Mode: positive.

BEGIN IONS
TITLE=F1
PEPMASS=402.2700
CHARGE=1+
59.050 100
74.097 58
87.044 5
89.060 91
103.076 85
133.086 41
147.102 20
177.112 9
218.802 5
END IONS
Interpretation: The ion is C17H40NO9+. Class: Organooxygen compounds. tR 208 s.
Peak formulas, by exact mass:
- m/z 59.050 C3H7O+
- m/z 87.044 C4H7O2+
- m/z 89.060 C4H9O2+
- m/z 103.076 C5H11O2+
- m/z 133.086 C6H13O3+
- m/z 147.102 C7H15O3+
- m/z 177.112 C8H17O4+

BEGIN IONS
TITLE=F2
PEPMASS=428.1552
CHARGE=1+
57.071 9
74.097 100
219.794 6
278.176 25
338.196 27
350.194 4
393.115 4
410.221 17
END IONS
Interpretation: The ion is C19H26NO10+. Another ion of the same compound would help confirm this. tR 179 s.
Peak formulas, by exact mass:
- m/z 57.071 C4H9+
- m/z 278.176 C16H24NO3+

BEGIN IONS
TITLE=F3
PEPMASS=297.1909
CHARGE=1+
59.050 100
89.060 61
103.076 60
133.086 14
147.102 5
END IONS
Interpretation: Likely formula C13H28O7 ([M+H]+, ion C13H29O7+). tR 172 s.
Candidates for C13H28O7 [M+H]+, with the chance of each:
- hexaethylene glycol monomethyl ether, COCCOCCOCCOCCOCCOCCO, p=0.50
- other, p=0.50
Peak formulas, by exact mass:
- m/z 59.050 C3H7O+
- m/z 89.060 C4H9O2+
- m/z 103.076 C5H11O2+
- m/z 133.086 C6H13O3+
- m/z 147.102 C7H15O3+

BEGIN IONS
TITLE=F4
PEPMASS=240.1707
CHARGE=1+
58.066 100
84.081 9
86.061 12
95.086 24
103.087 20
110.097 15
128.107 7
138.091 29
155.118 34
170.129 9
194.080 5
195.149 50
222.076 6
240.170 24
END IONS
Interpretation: The ion is C12H22N3O2+. tR 179 s.
Peak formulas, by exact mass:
- m/z 58.066 C3H8N+
- m/z 84.081 C5H10N+
- m/z 86.061 C4H8NO+
- m/z 95.086 C7H11+
- m/z 103.087 C4H11N2O+
- m/z 110.097 C7H12N+
- m/z 128.107 C7H14NO+
- m/z 138.091 C8H12NO+
- m/z 155.118 C8H15N2O+ (C4H7NO lost)
- m/z 170.129 C8H16N3O+ (C4H6O lost)
- m/z 195.149 C11H19N2O+ (CH3NO lost)
- m/z 240.170 precursor

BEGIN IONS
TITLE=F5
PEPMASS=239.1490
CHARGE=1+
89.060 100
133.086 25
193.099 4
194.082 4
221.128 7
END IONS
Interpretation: Likely formula C10H22O6 ([M+H]+, ion C10H23O6+). tR 108 s.
Candidates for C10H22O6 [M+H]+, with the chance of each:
- pentaethylene glycol, OCCOCCOCCOCCOCCO, p=0.43
- other, p=0.57
Peak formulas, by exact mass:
- m/z 89.060 C4H9O2+
- m/z 133.086 C6H13O3+

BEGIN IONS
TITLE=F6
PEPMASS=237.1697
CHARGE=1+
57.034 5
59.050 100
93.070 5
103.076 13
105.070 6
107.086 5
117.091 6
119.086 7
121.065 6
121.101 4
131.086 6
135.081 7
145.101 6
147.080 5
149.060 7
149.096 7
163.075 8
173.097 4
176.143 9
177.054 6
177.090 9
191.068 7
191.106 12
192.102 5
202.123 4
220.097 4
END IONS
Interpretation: Likely formula C11H24O5 ([M+H]+, ion C11H25O5+). tR 182 s.
Peak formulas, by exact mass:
- m/z 57.034 C3H5O+
- m/z 59.050 C3H7O+
- m/z 93.070 C7H9+
- m/z 103.076 C5H11O2+
- m/z 105.070 C8H9+
- m/z 107.086 C8H11+
- m/z 117.091 C6H13O2+
- m/z 119.086 C9H11+
- m/z 121.065 C8H9O+
- m/z 121.101 C9H13+
- m/z 135.081 C9H11O+
- m/z 149.096 C10H13O+ (CH12O4 lost)

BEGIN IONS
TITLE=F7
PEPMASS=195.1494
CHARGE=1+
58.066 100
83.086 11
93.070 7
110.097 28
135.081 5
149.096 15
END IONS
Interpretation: The ion is C11H19N2O+. tR 181 s.
Peak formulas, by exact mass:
- m/z 58.066 C3H8N+
- m/z 83.086 C6H11+
- m/z 93.070 C7H9+
- m/z 110.097 C7H12N+ (C4H7NO lost)
- m/z 135.081 C9H11O+ (C2H8N2 lost)
- m/z 149.096 C10H13O+ (CH6N2 lost)

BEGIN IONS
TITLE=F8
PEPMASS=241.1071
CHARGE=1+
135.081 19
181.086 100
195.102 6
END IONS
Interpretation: Likely formula C12H16O5 ([M+H]+, ion C12H17O5+). tR 236 s.
Peak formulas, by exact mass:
- m/z 135.081 C9H11O+
- m/z 181.086 C10H13O3+ (C2H4O2 lost)
- m/z 195.102 C11H15O3+ (CH2O2 lost)

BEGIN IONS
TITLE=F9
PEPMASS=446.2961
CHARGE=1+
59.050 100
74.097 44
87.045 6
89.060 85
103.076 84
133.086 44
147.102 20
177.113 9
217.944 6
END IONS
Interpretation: The ion is C19H44NO10+. tR 222 s.
Peak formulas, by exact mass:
- m/z 59.050 C3H7O+
- m/z 87.045 C4H7O2+
- m/z 89.060 C4H9O2+
- m/z 103.076 C5H11O2+
- m/z 133.086 C6H13O3+
- m/z 147.102 C7H15O3+
- m/z 177.113 C8H17O4+

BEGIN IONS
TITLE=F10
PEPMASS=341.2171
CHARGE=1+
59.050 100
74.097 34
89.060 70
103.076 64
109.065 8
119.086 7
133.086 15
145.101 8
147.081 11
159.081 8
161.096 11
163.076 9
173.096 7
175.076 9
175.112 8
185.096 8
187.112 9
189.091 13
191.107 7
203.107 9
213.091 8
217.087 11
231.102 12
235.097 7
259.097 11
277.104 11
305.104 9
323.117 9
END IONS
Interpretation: Likely formula C15H32O8 ([M+H]+, ion C15H33O8+). Class: Organooxygen compounds. tR 192 s.
Candidates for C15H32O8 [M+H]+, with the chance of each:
- COCCOCCOCCOCCOCCOCCOCCO, p=0.50
- other, p=0.50
Peak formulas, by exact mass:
- m/z 59.050 C3H7O+
- m/z 89.060 C4H9O2+
- m/z 103.076 C5H11O2+
- m/z 109.065 C7H9O+
- m/z 119.086 C9H11+
- m/z 133.086 C6H13O3+
- m/z 145.101 C11H13+
- m/z 147.081 C10H11O+
- m/z 159.081 C11H11O+
- m/z 161.096 C11H13O+
- m/z 163.076 C10H11O2+
- m/z 173.096 C12H13O+
- m/z 175.076 C11H11O2+
- m/z 175.112 C12H15O+
- m/z 185.096 C13H13O+
- m/z 187.112 C13H15O+

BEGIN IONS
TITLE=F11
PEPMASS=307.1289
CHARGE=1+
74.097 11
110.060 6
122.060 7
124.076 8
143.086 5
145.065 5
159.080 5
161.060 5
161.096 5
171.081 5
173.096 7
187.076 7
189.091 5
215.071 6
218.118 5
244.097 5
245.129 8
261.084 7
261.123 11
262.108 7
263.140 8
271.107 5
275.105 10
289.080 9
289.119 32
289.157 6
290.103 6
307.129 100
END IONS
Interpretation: The ion is C15H19N2O5+. tR 95 s.
Peak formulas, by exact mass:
- m/z 74.097 C4H12N+
- m/z 110.060 C6H8NO+
- m/z 122.060 C7H8NO+
- m/z 124.076 C7H10NO+
- m/z 143.086 C11H11+
- m/z 145.065 C10H9O+
- m/z 159.080 C11H11O+
- m/z 161.060 C10H9O2+
- m/z 161.096 C11H13O+
- m/z 171.081 C12H11O+
- m/z 173.096 C12H13O+
- m/z 187.076 C12H11O2+
- m/z 189.091 C12H13O2+
- m/z 215.071 C13H11O3+ (C2H8N2O2 lost)
- m/z 218.118 C13H16NO2+ (C2H3NO3 lost)
- m/z 244.097 C14H14NO3+ (CH5NO2 lost)
- m/z 245.129 C14H17N2O2+ (CH2O3 lost)
- m/z 262.108 C14H16NO4+ (CH3NO lost)
- m/z 263.140 C14H19N2O3+ (CO2 lost)
- m/z 289.119 C15H17N2O4+ (H2O lost)
- m/z 290.103 C15H16NO5+ (NH3 lost)
- m/z 307.129 precursor

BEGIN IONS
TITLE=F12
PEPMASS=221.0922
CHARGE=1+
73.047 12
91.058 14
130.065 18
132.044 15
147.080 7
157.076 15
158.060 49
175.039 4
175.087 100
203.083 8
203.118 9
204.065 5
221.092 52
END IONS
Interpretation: The ion is C11H13N2O3+. tR 81 s.
Peak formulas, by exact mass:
- m/z 130.065 C9H8N+ (C2H5NO3 lost)
- m/z 132.044 C8H6NO+ (C3H7NO2 lost)
- m/z 147.080 C10H11O+ (CH2N2O2 lost)
- m/z 157.076 C10H9N2+ (CH2O2 + H2O lost)
- m/z 158.060 C10H8NO+ (CH5NO2 lost)
- m/z 175.039 C10H7O3+ (CH6N2 lost)
- m/z 175.087 C10H11N2O+ (CH2O2 lost)
- m/z 204.065 C11H10NO3+ (NH3 lost)
- m/z 221.092 precursor

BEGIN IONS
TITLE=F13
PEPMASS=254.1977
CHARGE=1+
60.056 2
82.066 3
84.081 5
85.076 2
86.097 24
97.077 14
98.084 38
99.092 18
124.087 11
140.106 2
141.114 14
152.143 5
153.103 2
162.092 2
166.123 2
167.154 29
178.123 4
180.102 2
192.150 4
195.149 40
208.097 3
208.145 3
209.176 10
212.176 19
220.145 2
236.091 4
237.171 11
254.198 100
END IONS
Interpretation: Tentative composition C12H24N5O+. tR 163 s.
Peak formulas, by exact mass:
- m/z 82.066 C5H8N+
- m/z 84.081 C5H10N+
- m/z 85.076 C4H9N2+
- m/z 86.097 C5H12N+
- m/z 97.077 C5H9N2+
- m/z 99.092 C5H11N2+
- m/z 124.087 C6H10N3+
- m/z 141.114 C6H13N4+
- m/z 152.143 C10H18N+
- m/z 153.103 C8H13N2O+
- m/z 166.123 C10H16NO+ (C2H8N4 lost)
- m/z 167.154 C10H19N2+ (C2H5N3O lost)
- m/z 192.150 C11H18N3+ (CH6N2O lost)
- m/z 195.149 C11H19N2O+ (CH5N3 lost)
- m/z 208.145 C11H18N3O+ (CH6N2 lost)
- m/z 209.176 C11H21N4+ (CH3NO lost)
- m/z 212.176 C11H22N3O+ (CH2N2 lost)
- m/z 237.171 C12H21N4O+ (NH3 lost)
- m/z 254.198 precursor

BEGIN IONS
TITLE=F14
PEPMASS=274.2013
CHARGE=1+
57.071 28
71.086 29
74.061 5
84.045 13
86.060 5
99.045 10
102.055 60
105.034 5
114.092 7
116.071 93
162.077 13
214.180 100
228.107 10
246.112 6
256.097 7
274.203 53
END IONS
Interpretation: The ion is C14H28NO4+. tR 241 s.
Peak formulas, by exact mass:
- m/z 57.071 C4H9+
- m/z 71.086 C5H11+
- m/z 74.061 C3H8NO+
- m/z 84.045 C4H6NO+
- m/z 86.060 C4H8NO+
- m/z 99.045 C5H7O2+
- m/z 102.055 C4H8NO2+
- m/z 105.034 C7H5O+
- m/z 114.092 C6H12NO+
- m/z 116.071 C5H10NO2+
- m/z 162.077 C6H12NO4+
- m/z 214.180 C12H24NO2+ (C2H4O2 lost)
- m/z 274.203 precursor

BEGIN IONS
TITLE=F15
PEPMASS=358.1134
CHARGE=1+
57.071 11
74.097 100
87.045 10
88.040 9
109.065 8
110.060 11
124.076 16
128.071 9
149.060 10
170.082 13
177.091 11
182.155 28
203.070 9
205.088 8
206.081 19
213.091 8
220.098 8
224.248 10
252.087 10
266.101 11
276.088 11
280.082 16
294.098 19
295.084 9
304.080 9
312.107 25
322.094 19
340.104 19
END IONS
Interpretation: Likely formula C15H19NO9 ([M+H]+, ion C15H20NO9+). tR 103 s.
Peak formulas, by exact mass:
- m/z 57.071 C4H9+
- m/z 74.097 C4H12N+
- m/z 87.045 C4H7O2+
- m/z 88.040 C3H6NO2+
- m/z 109.065 C7H9O+
- m/z 110.060 C6H8NO+
- m/z 124.076 C7H10NO+
- m/z 128.071 C6H10NO2+
- m/z 149.060 C9H9O2+
- m/z 170.082 C8H12NO3+
- m/z 177.091 C11H13O2+
- m/z 206.081 C11H12NO3+
- m/z 213.091 C14H13O2+
- m/z 220.098 C12H14NO3+
- m/z 252.087 C12H14NO5+
- m/z 276.088 C14H14NO5+ (CH6O4 lost)
- m/z 280.082 C13H14NO6+ (C2H6O3 lost)
- m/z 294.098 C14H16NO6+ (CH2O2 + H2O lost)
- m/z 322.094 C15H16NO7+ (2 H2O lost)
- m/z 340.104 C15H18NO8+ (H2O lost)

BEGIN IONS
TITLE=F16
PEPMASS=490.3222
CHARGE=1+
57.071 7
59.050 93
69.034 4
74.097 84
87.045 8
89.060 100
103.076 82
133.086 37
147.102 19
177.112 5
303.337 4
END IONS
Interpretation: The ion is C21H48NO11+. tR 235 s.
Peak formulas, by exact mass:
- m/z 57.071 C4H9+
- m/z 59.050 C3H7O+
- m/z 69.034 C4H5O+
- m/z 87.045 C4H7O2+
- m/z 89.060 C4H9O2+
- m/z 103.076 C5H11O2+
- m/z 133.086 C6H13O3+
- m/z 147.102 C7H15O3+
- m/z 177.112 C8H17O4+

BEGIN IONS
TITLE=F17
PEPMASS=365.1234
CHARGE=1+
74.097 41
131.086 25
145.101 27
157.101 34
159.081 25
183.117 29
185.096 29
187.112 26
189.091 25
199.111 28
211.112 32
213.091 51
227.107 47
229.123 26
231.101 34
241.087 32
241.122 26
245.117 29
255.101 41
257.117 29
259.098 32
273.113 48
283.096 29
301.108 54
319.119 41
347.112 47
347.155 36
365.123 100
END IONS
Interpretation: The ion is C18H21O8+. tR 193 s.
Peak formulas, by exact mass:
- m/z 131.086 C10H11+
- m/z 145.101 C11H13+
- m/z 157.101 C12H13+
- m/z 159.081 C11H11O+
- m/z 183.117 C14H15+
- m/z 185.096 C13H13O+
- m/z 187.112 C13H15O+
- m/z 189.091 C12H13O2+
- m/z 199.111 C14H15O+
- m/z 211.112 C15H15O+
- m/z 213.091 C14H13O2+
- m/z 227.107 C15H15O2+
- m/z 229.123 C15H17O2+
- m/z 241.087 C15H13O3+
- m/z 255.101 C16H15O3+
- m/z 257.117 C16H17O3+
- m/z 273.113 C16H17O4+ (C2H4O4 lost)
- m/z 301.108 C17H17O5+ (CH2O2 + H2O lost)
- m/z 319.119 C17H19O6+ (CH2O2 lost)
- m/z 365.123 precursor

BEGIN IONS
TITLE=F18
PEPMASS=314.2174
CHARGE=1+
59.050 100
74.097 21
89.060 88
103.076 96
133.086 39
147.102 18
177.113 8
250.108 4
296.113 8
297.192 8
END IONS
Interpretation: The ion is C13H32NO7+. tR 172 s.
Peak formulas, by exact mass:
- m/z 59.050 C3H7O+
- m/z 89.060 C4H9O2+
- m/z 103.076 C5H11O2+
- m/z 133.086 C6H13O3+
- m/z 147.102 C7H15O3+
- m/z 297.192 C13H29O7+ (NH3 lost)

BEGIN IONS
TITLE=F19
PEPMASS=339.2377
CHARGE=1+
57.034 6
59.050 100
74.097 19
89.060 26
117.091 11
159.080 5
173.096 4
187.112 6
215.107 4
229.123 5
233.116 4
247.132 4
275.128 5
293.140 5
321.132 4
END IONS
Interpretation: Likely formula C16H34O7 ([M+H]+, ion C16H35O7+). tR 257 s.
Peak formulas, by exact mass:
- m/z 57.034 C3H5O+
- m/z 59.050 C3H7O+
- m/z 89.060 C4H9O2+
- m/z 117.091 C6H13O2+
- m/z 159.080 C11H11O+
- m/z 173.096 C12H13O+

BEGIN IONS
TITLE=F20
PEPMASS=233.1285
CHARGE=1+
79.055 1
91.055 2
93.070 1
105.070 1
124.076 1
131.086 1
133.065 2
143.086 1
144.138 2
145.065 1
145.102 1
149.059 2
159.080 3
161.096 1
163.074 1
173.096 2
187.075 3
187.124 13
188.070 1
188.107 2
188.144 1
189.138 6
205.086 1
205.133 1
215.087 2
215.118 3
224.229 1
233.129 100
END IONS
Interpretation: The ion is C13H17N2O2+. tR 87 s.
Candidates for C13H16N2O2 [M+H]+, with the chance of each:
- Pirmagrel, O=C(O)CCCCCc1cccc2cncn12, p=0.13
- other, p=0.87
Peak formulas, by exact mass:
- m/z 79.055 C6H7+
- m/z 91.055 C7H7+
- m/z 93.070 C7H9+
- m/z 105.070 C8H9+
- m/z 124.076 C7H10NO+
- m/z 131.086 C10H11+
- m/z 133.065 C9H9O+
- m/z 143.086 C11H11+ (C2H6N2O2 lost)
- m/z 145.065 C10H9O+ (C3H8N2O lost)
- m/z 145.102 C11H13+ (C2H4N2O2 lost)
- m/z 149.059 C9H9O2+ (C4H8N2 lost)
- m/z 159.080 C11H11O+ (C2H6N2O lost)
- m/z 161.096 C11H13O+ (C2H4N2O lost)
- m/z 187.124 C12H15N2+ (CH2O2 lost)
- m/z 188.107 C12H14NO+ (CH3NO lost)
- m/z 189.138 C12H17N2+ (CO2 lost)
- m/z 215.118 C13H15N2O+ (H2O lost)
- m/z 233.129 precursor

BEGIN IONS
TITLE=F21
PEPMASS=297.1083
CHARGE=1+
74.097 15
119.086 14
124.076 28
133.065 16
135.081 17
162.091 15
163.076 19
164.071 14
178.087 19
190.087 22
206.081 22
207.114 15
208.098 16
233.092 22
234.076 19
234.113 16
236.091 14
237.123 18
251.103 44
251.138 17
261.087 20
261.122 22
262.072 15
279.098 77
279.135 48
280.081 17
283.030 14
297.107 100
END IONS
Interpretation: The ion is C13H17N2O6+. tR 80 s.
Candidates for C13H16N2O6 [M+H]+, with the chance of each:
- O=C(O)CCCN=CC=C1C=C(C(=O)O)NC(C(=O)O)C1, p=0.06
- O=C(O)CC12OC3C=CCCNC3C1C(=O)NC2C(=O)O, p=0.04
- NC(Cc1ccc(O)cc1C(=O)C(N)CC(=O)O)C(=O)O, p=0.04
- O=C(O)CCC(N=CC=C1C=C(C(=O)O)NCC1)C(=O)O, p=0.03
- other, p=0.83
Peak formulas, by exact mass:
- m/z 74.097 C4H12N+
- m/z 119.086 C9H11+
- m/z 124.076 C7H10NO+
- m/z 133.065 C9H9O+
- m/z 135.081 C9H11O+
- m/z 162.091 C10H12NO+
- m/z 163.076 C10H11O2+
- m/z 164.071 C9H10NO2+
- m/z 178.087 C10H12NO2+
- m/z 190.087 C11H12NO2+
- m/z 206.081 C11H12NO3+ (C2H5NO3 lost)
- m/z 207.114 C11H15N2O2+ (C2H2O4 lost)
- m/z 208.098 C11H14NO3+ (C2H3NO3 lost)
- m/z 234.076 C12H12NO4+ (CH5NO2 lost)
- m/z 251.103 C12H15N2O4+ (CH2O2 lost)
- m/z 262.072 C13H12NO5+ (H2O + NH3 lost)
- m/z 279.098 C13H15N2O5+ (H2O lost)
- m/z 297.107 precursor

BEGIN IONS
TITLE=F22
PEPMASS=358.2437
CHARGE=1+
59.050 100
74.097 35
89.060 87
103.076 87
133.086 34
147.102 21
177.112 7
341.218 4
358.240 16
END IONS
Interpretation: The ion is C15H36NO8+. tR 190 s.
Peak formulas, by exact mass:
- m/z 59.050 C3H7O+
- m/z 89.060 C4H9O2+
- m/z 103.076 C5H11O2+
- m/z 133.086 C6H13O3+
- m/z 147.102 C7H15O3+
- m/z 177.112 C8H17O4+
- m/z 341.218 C15H33O8+ (NH3 lost)

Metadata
Source given for the study: environmental samples
Instrument: Q Exactive HF
Preparation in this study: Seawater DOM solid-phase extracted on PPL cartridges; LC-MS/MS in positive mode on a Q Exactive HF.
Material: seawater dissolved organic matter
Setting: ocean cast 12
Extract: PPL solid-phase extraction
Method: LC-MS/MS positive mode, Q Exactive HF
Project: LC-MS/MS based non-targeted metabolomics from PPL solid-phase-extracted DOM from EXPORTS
Keywords: DOM, LC-MS/MS
